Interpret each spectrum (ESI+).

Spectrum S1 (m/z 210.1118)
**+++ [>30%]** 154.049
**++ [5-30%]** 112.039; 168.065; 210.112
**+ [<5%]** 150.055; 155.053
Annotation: Ion C11H16NO3+, likely [M+H]+ of C11H15NO3; structure open. Elutes at 4.0 min.
Peak assignments: m/z 112.039 C5H6NO2+ (loss of C6H10O) | m/z 150.055 C8H8NO2+ (loss of C3H8O) | m/z 154.049 C7H8NO3+ (loss of C4H8) | m/z 168.065 C8H10NO3+ (loss of C3H6) | m/z 210.112 C11H16NO3+ precursor

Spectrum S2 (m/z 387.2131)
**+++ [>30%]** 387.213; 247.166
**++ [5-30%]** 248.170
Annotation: Ion C21H32NaO5+, likely [M+Na]+ of C21H32O5; structure open. Elutes at 3.9 min.
Peak assignments: m/z 247.166 C14H24NaO2+ (loss of C7H8O3) | m/z 387.213 C21H32NaO5+ precursor
Structure candidates for C21H32O5 [M+Na]+, most likely first: Talarolutin B, CC1CC(=O)C2=C(O1)OC1(C)CCC3C(C)(C)C(O)CC(O)C3(C)C1C2 0.22 | Tricycloalternarene 6a, CC(CCC(O)C(C)(C)O)C1=CCC2(C)OC3=C(CC12)C(=O)CCC3O 0.11 | Tricycloalternarene E, CC(CO)CCCC(C)C1=CCC2(C)OC3=C(CC12O)C(=O)C(O)CC3 0.11 | Tricycloalternarene 6b, CC(CCC(O)C(C)(C)O)C1=CCC2(C)OC3=C(CC12)C(=O)C(O)CC3 0.08 | other 0.48

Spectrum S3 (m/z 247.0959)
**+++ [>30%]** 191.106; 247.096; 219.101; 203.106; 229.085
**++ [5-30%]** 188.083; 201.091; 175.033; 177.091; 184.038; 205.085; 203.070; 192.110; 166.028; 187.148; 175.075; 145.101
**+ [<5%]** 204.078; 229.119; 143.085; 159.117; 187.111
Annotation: Composition C14H15O4+; not identified further. Elutes at 3.9 min.
Peak assignments: m/z 143.085 C11H11+ (loss of C3H4O4) | m/z 145.101 C11H13+ (loss of C3H2O4) | m/z 159.117 C12H15+ (loss of C2O4) | m/z 175.075 C11H11O2+ (loss of C3H4O2) | m/z 177.091 C11H13O2+ (loss of C3H2O2) | m/z 188.083 C12H12O2+• | m/z 191.106 C12H15O2+ (loss of C2O2) | m/z 201.091 C13H13O2+ (loss of CH2O2) | m/z 203.070 C12H11O3+ (loss of C2H4O) | m/z 203.106 C13H15O2+ (loss of CO2) | m/z 205.085 C12H13O3+ (loss of C2H2O) | m/z 219.101 C13H15O3+ (loss of CO) | m/z 229.085 C14H13O3+ (loss of H2O) | m/z 247.096 C14H15O4+ precursor

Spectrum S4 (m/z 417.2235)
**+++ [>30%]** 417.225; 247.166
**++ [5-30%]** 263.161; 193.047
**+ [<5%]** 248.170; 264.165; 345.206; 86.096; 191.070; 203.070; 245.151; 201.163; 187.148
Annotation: Ion C22H34NaO6+, likely [M+Na]+ of C22H34O6; structure open. Elutes at 3.9 min.
Peak assignments: m/z 187.148 C14H19+ | m/z 191.070 C11H11O3+ | m/z 193.047 C8H10NaO4+ | m/z 201.163 C15H21+ | m/z 203.070 C12H11O3+ | m/z 245.151 C14H22NaO2+ (loss of C8H12O4) | m/z 247.166 C14H24NaO2+ (loss of C8H10O4) | m/z 263.161 C14H24NaO3+ (loss of C8H10O3) | m/z 345.206 C21H29O4+ (loss of CH5NaO2) | m/z 417.225 C22H34NaO6+ precursor
Structure candidates for C22H34O6 [M+Na]+, most likely first: Guignardone W, COC1CC(O)C2=C(CC3C(C(C)=CCC(O)C(C)(C)O)CCC3(C)O2)C1=O 0.44 | other 0.56

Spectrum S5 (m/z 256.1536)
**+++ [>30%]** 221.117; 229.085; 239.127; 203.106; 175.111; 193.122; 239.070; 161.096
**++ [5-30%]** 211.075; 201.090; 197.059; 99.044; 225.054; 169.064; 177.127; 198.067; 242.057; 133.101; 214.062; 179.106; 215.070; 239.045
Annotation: Ion C13H22NO4+, likely [M+NH4]+ of C13H18O4; structure open. Elutes at 4.0 min.
Peak assignments: m/z 99.044 C5H7O2+ (loss of C8H15NO2) | m/z 133.101 C10H13+ (loss of C3H9NO4) | m/z 161.096 C11H13O+ (loss of C2H9NO3) | m/z 175.111 C12H15O+ (loss of CH7NO3) | m/z 177.127 C12H17O+ (loss of CH5NO3) | m/z 179.106 C11H15O2+ (loss of C2H7NO2) | m/z 193.122 C12H17O2+ (loss of CH5NO2) | m/z 203.106 C13H15O2+ (loss of 2 H2O + NH3) | m/z 221.117 C13H17O3+ (loss of H2O + NH3) | m/z 239.127 C13H19O4+ (loss of NH3)
Structure candidates for C13H18O4 [M+NH4]+, most likely first: CC12CCC(O)(CC=CC3CC(=O)OC3C1)O2 0.05 | CC12CCC(=O)C(CCC(=O)O)C1CCC2=O 0.05 | other 0.90

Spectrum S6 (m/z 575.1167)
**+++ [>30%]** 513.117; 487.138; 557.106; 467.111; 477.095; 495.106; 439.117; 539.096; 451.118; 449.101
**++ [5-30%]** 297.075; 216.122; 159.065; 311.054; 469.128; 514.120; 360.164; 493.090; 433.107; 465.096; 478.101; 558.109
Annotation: Ion C30H23O12+, likely [M+H]+ of C30H22O12; structure open. Elutes at 4.0 min.
Peak assignments: m/z 159.065 C7H11O4+ | m/z 297.075 C17H13O5+ | m/z 311.054 C17H11O6+ | m/z 433.107 C28H17O5+ (loss of C2H6O7) | m/z 439.117 C27H19O6+ (loss of C3H4O6) | m/z 449.101 C28H17O6+ (loss of C2H6O6) | m/z 451.118 C28H19O6+ (loss of C2H4O6) | m/z 465.096 C28H17O7+ (loss of C2H6O5) | m/z 467.111 C28H19O7+ (loss of C2H4O5) | m/z 469.128 C28H21O7+ (loss of C2H2O5) | m/z 477.095 C29H17O7+ (loss of CH6O5) | m/z 487.138 C28H23O8+ (loss of C2O4) | m/z 493.090 C29H17O8+ (loss of CH6O4) | m/z 495.106 C29H19O8+ (loss of CH4O4) | m/z 513.117 C29H21O9+ (loss of CH2O3) | m/z 539.096 C30H19O10+ (loss of 2 H2O) | m/z 557.106 C30H21O11+ (loss of H2O)

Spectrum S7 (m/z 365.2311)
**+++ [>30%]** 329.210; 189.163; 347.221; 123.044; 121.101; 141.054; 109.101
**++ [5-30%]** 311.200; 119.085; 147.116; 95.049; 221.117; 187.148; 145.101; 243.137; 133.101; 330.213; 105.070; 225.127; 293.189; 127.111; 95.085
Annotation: Composition C21H33O5+; not identified further. Elutes at 3.9 min.
Peak assignments: m/z 95.049 C6H7O+ | m/z 95.085 C7H11+ | m/z 105.070 C8H9+ | m/z 109.101 C8H13+ | m/z 119.085 C9H11+ | m/z 123.044 C7H7O2+ | m/z 127.111 C8H15O+ | m/z 133.101 C10H13+ | m/z 141.054 C7H9O3+ | m/z 145.101 C11H13+ | m/z 147.116 C11H15+ | m/z 187.148 C14H19+ (loss of C7H14O5) | m/z 189.163 C14H21+ (loss of C7H12O5) | m/z 221.117 C13H17O3+ (loss of C8H16O2) | m/z 293.189 C21H25O+ (loss of H8O4) | m/z 311.200 C21H27O2+ (loss of 3 H2O) | m/z 329.210 C21H29O3+ (loss of 2 H2O) | m/z 347.221 C21H31O4+ (loss of H2O)

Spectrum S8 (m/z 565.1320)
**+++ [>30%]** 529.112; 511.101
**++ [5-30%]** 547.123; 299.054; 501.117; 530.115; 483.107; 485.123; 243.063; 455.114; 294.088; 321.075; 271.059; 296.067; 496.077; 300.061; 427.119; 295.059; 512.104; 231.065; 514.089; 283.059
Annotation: Ion C29H25O12+, likely [M+H]+ of C29H24O12; structure open. Elutes at 3.9 min.
Peak assignments: m/z 231.065 C13H11O4+ | m/z 271.059 C15H11O5+ | m/z 283.059 C16H11O5+ | m/z 294.088 C18H14O4+• | m/z 295.059 C17H11O5+ | m/z 299.054 C16H11O6+ | m/z 321.075 C19H13O5+ | m/z 483.107 C28H19O8+ (loss of CH6O4) | m/z 485.123 C28H21O8+ (loss of CH4O4) | m/z 501.117 C28H21O9+ (loss of CH2O2 + H2O) | m/z 511.101 C29H19O9+ (loss of 3 H2O) | m/z 529.112 C29H21O10+ (loss of 2 H2O) | m/z 547.123 C29H23O11+ (loss of H2O)

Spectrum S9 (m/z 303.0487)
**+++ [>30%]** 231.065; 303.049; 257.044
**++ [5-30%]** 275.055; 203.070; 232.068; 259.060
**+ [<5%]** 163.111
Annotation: Composition C15H11O7+; not identified further. Elutes at 3.9 min.
Peak assignments: m/z 203.070 C12H11O3+ (loss of C3O4) | m/z 231.065 C13H11O4+ (loss of C2O3) | m/z 257.044 C14H9O5+ (loss of CH2O2) | m/z 259.060 C14H11O5+ (loss of CO2) | m/z 275.055 C14H11O6+ (loss of CO) | m/z 303.049 C15H11O7+ precursor

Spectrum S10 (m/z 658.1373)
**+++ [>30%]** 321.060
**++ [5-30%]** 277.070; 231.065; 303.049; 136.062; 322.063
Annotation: Unknown. Elutes at 4.0 min.

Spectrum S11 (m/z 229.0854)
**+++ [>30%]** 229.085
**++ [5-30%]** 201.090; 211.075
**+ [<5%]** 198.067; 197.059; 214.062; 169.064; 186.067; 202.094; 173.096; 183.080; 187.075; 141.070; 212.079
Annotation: Composition C14H13O3+; not identified further. Elutes at 3.9 min.
Peak assignments: m/z 141.070 C11H9+ (loss of C3H4O3) | m/z 169.064 C12H9O+ (loss of C2H4O2) | m/z 173.096 C12H13O+ (loss of C2O2) | m/z 183.080 C13H11O+ (loss of CH2O2) | m/z 187.075 C12H11O2+ (loss of C2H2O) | m/z 197.059 C13H9O2+ (loss of CH4O) | m/z 198.067 C13H10O2+• | m/z 201.090 C13H13O2+ (loss of CO) | m/z 211.075 C14H11O2+ (loss of H2O) | m/z 214.062 C13H10O3+• | m/z 229.085 C14H13O3+ precursor

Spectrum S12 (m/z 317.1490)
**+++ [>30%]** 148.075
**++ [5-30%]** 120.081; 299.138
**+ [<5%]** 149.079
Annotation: Ion formula probably C17H21N2O4+. Elutes at 3.9 min.
Peak assignments: m/z 120.081 C8H10N+ (loss of C9H11NO4) | m/z 148.075 C9H10NO+ (loss of C8H11NO3) | m/z 299.138 C17H19N2O3+ (loss of H2O)

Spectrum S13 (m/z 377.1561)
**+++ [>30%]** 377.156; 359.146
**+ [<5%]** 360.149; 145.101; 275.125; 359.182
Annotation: Ion C18H26NaO7+, likely [M+Na]+ of C18H26O7; structure open. Elutes at 4.1 min.
Peak assignments: m/z 145.101 C11H13+ | m/z 275.125 C14H20NaO4+ (loss of C4H6O3) | m/z 359.146 C18H24NaO6+ (loss of H2O) | m/z 377.156 C18H26NaO7+ precursor

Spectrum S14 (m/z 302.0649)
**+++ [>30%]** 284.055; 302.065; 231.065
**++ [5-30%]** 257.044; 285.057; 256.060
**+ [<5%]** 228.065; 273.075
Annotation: Ion C15H12NO6+, likely [M+H]+ of C15H11NO6; structure open. Elutes at 4.0 min.
Peak assignments: m/z 228.065 C13H10NO3+ (loss of C2H2O3) | m/z 231.065 C13H11O4+ (loss of C2HNO2) | m/z 256.060 C14H10NO4+ (loss of CH2O2) | m/z 257.044 C14H9O5+ (loss of CH3NO) | m/z 284.055 C15H10NO5+ (loss of H2O) | m/z 302.065 C15H12NO6+ precursor

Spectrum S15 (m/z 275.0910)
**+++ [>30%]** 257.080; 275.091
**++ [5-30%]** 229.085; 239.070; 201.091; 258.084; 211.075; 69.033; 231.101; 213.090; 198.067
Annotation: Composition C15H15O5+; not identified further. Elutes at 4.0 min.
Peak assignments: m/z 69.033 C4H5O+ | m/z 201.091 C13H13O2+ (loss of C2H2O3) | m/z 211.075 C14H11O2+ (loss of CH2O2 + H2O) | m/z 213.090 C14H13O2+ (loss of CH2O3) | m/z 229.085 C14H13O3+ (loss of CH2O2) | m/z 231.101 C14H15O3+ (loss of CO2) | m/z 239.070 C15H11O3+ (loss of 2 H2O) | m/z 257.080 C15H13O4+ (loss of H2O) | m/z 275.091 C15H15O5+ precursor

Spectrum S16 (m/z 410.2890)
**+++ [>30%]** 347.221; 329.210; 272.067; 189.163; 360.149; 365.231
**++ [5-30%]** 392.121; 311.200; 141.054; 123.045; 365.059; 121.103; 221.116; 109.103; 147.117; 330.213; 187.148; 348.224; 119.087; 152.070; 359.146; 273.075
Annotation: Ion C23H40NO5+, likely [M+NH4]+ of C23H36O5; structure open. Elutes at 3.9 min.
Peak assignments: m/z 141.054 C7H9O3+ | m/z 147.117 C11H15+ | m/z 152.070 C8H10NO2+ | m/z 187.148 C14H19+ | m/z 189.163 C14H21+ | m/z 221.116 C13H17O3+ (loss of C10H23NO2) | m/z 311.200 C21H27O2+ (loss of C2H13NO3) | m/z 329.210 C21H29O3+ (loss of C2H11NO2) | m/z 347.221 C21H31O4+ (loss of C2H9NO) | m/z 365.231 C21H33O5+ (loss of C2H7N)

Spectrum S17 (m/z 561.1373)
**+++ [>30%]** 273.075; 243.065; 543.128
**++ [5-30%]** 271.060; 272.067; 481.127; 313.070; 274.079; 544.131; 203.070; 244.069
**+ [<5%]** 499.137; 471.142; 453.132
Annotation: Ion C30H25O11+, likely [M+H]+ of C30H24O11; structure open. Elutes at 3.9 min.
Peak assignments: m/z 203.070 C12H11O3+ | m/z 243.065 C14H11O4+ | m/z 271.060 C15H11O5+ | m/z 272.067 C15H12O5+• | m/z 273.075 C15H13O5+ | m/z 313.070 C17H13O6+ | m/z 453.132 C28H21O6+ (loss of C2H4O5) | m/z 471.142 C28H23O7+ (loss of C2H2O4) | m/z 481.127 C29H21O7+ (loss of CH4O4) | m/z 499.137 C29H23O8+ (loss of CH2O3) | m/z 543.128 C30H23O10+ (loss of H2O)

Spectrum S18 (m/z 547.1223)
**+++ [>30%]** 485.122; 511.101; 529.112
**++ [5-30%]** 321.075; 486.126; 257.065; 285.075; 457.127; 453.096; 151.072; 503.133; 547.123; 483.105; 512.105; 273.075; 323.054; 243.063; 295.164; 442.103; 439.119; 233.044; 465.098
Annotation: Ion C29H23O11+, likely [M+H]+ of C29H22O11; structure open. Elutes at 4.1 min.
Peak assignments: m/z 233.044 C12H9O5+ | m/z 257.065 C11H13O7+ | m/z 273.075 C15H13O5+ | m/z 285.075 C16H13O5+ | m/z 321.075 C19H13O5+ | m/z 323.054 C18H11O6+ | m/z 453.096 C27H17O7+ (loss of C2H6O4) | m/z 457.127 C27H21O7+ (loss of C2H2O4) | m/z 483.105 C28H19O8+ (loss of CH2O2 + H2O) | m/z 485.122 C28H21O8+ (loss of CH2O3) | m/z 503.133 C28H23O9+ (loss of CO2) | m/z 511.101 C29H19O9+ (loss of 2 H2O) | m/z 529.112 C29H21O10+ (loss of H2O) | m/z 547.123 C29H23O11+ precursor

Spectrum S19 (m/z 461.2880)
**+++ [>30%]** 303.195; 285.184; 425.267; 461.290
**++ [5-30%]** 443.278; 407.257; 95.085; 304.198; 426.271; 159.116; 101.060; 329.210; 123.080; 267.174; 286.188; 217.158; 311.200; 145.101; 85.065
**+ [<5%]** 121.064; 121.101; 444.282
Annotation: Composition C27H41O6+; not identified further. Elutes at 3.9 min.
Peak assignments: m/z 85.065 C5H9O+ | m/z 95.085 C7H11+ | m/z 101.060 C5H9O2+ | m/z 121.064 C8H9O+ | m/z 123.080 C8H11O+ | m/z 145.101 C11H13+ | m/z 159.116 C12H15+ | m/z 217.158 C15H21O+ | m/z 267.174 C19H23O+ (loss of C8H18O5) | m/z 285.184 C19H25O2+ (loss of C8H16O4) | m/z 303.195 C19H27O3+ (loss of C8H14O3) | m/z 311.200 C21H27O2+ (loss of C6H14O4) | m/z 329.210 C21H29O3+ (loss of C6H12O3) | m/z 407.257 C27H35O3+ (loss of 3 H2O) | m/z 425.267 C27H37O4+ (loss of 2 H2O) | m/z 443.278 C27H39O5+ (loss of H2O) | m/z 461.290 C27H41O6+ precursor

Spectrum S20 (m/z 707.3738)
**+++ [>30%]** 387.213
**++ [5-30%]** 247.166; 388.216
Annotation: No annotation. Elutes at 3.9 min.

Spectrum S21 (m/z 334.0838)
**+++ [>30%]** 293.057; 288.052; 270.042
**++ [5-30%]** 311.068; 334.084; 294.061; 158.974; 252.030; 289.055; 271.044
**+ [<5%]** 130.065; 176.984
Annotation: Not annotated. Elutes at 4.0 min.

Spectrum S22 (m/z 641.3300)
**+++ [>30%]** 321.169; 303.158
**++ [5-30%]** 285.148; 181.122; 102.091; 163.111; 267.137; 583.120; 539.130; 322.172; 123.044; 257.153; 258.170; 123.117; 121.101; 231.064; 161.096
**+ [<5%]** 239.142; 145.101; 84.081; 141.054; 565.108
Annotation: Composition C36H49O10+; not identified further. Elutes at 3.9 min.
Peak assignments: m/z 123.044 C7H7O2+ | m/z 123.117 C9H15+ | m/z 141.054 C7H9O3+ | m/z 145.101 C11H13+ | m/z 161.096 C11H13O+ | m/z 163.111 C11H15O+ | m/z 181.122 C11H17O2+ | m/z 231.064 C13H11O4+ | m/z 239.142 C17H19O+ | m/z 257.153 C17H21O2+ | m/z 267.137 C18H19O2+ | m/z 285.148 C18H21O3+ | m/z 303.158 C18H23O4+ | m/z 321.169 C18H25O5+

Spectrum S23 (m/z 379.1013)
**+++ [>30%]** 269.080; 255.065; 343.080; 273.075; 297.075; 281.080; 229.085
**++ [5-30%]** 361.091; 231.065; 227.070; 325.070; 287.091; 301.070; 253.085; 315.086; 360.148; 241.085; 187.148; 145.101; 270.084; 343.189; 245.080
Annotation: Ion C18H19O9+, likely [M+H]+ of C18H18O9; structure open. Elutes at 3.9 min.
Peak assignments: m/z 145.101 C11H13+ | m/z 227.070 C14H11O3+ (loss of C4H8O6) | m/z 229.085 C14H13O3+ (loss of C4H6O6) | m/z 231.065 C13H11O4+ (loss of C5H8O5) | m/z 241.085 C15H13O3+ (loss of C3H6O6) | m/z 245.080 C14H13O4+ (loss of C4H6O5) | m/z 253.085 C16H13O3+ (loss of C2H6O6) | m/z 255.065 C15H11O4+ (loss of C3H8O5) | m/z 269.080 C16H13O4+ (loss of C2H6O5) | m/z 273.075 C15H13O5+ (loss of C3H6O4) | m/z 281.080 C17H13O4+ (loss of CH6O5) | m/z 287.091 C16H15O5+ (loss of C2H4O4) | m/z 297.075 C17H13O5+ (loss of CH6O4) | m/z 301.070 C16H13O6+ (loss of C2H6O3) | m/z 315.086 C17H15O6+ (loss of CH2O2 + H2O) | m/z 325.070 C18H13O6+ (loss of 3 H2O) | m/z 343.080 C18H15O7+ (loss of 2 H2O) | m/z 361.091 C18H17O8+ (loss of H2O)
Structure candidates for C18H18O9 [M+H]+, most likely first: Alternatain C, COc1cc(O)c2c(c1)C1=CC3OC(O)(C(=O)O)CC3(O)CC1(C)OC2=O 0.38 | other 0.62

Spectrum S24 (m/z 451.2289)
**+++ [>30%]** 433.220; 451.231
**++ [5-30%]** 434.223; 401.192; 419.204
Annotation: Ion C22H36NaO8+, likely [M+Na]+ of C22H36O8; structure open. Elutes at 4.0 min.
Peak assignments: m/z 419.204 C21H32NaO7+ (loss of CH4O) | m/z 433.220 C22H34NaO7+ (loss of H2O) | m/z 451.231 C22H36NaO8+ precursor

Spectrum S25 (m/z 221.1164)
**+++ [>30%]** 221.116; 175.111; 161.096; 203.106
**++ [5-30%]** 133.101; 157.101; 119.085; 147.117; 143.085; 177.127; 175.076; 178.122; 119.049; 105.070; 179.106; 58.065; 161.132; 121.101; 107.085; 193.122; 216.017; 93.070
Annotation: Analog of Terrecyclic Acid (C=C1C(=O)CC2C3CCC(C(=O)O)C12CC3(C)C); mass difference -28.0313, -C2H4. Formula C13H16O3, [M+H]+. Treat the relationship as a lead only. Elutes at 4.0 min.
Peak assignments: m/z 93.070 C7H9+ (loss of C6H8O3) | m/z 105.070 C8H9+ (loss of C5H8O3) | m/z 107.085 C8H11+ (loss of C5H6O3) | m/z 119.049 C8H7O+ (loss of C5H10O2) | m/z 119.085 C9H11+ (loss of C4H6O3) | m/z 133.101 C10H13+ (loss of C3H4O3) | m/z 143.085 C11H11+ (loss of C2H6O3) | m/z 147.117 C11H15+ (loss of C2H2O3) | m/z 157.101 C12H13+ (loss of CH2O2 + H2O) | m/z 161.096 C11H13O+ (loss of C2H4O2) | m/z 175.076 C11H11O2+ (loss of C2H6O) | m/z 175.111 C12H15O+ (loss of CH2O2) | m/z 177.127 C12H17O+ (loss of CO2) | m/z 179.106 C11H15O2+ (loss of C2H2O) | m/z 193.122 C12H17O2+ (loss of CO) | m/z 203.106 C13H15O2+ (loss of H2O) | m/z 221.116 C13H17O3+ precursor

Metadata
Organism: Alternaria
Instrument: Q Exactive
Preparation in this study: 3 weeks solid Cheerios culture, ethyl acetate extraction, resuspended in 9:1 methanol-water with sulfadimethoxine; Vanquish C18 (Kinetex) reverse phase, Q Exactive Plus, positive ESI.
Time: 3 weeks
Material: fungal culture extract
Method: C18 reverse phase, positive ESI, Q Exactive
Extract: ethyl acetate
Dataset: Chemical and Genetic Fungal Diversity
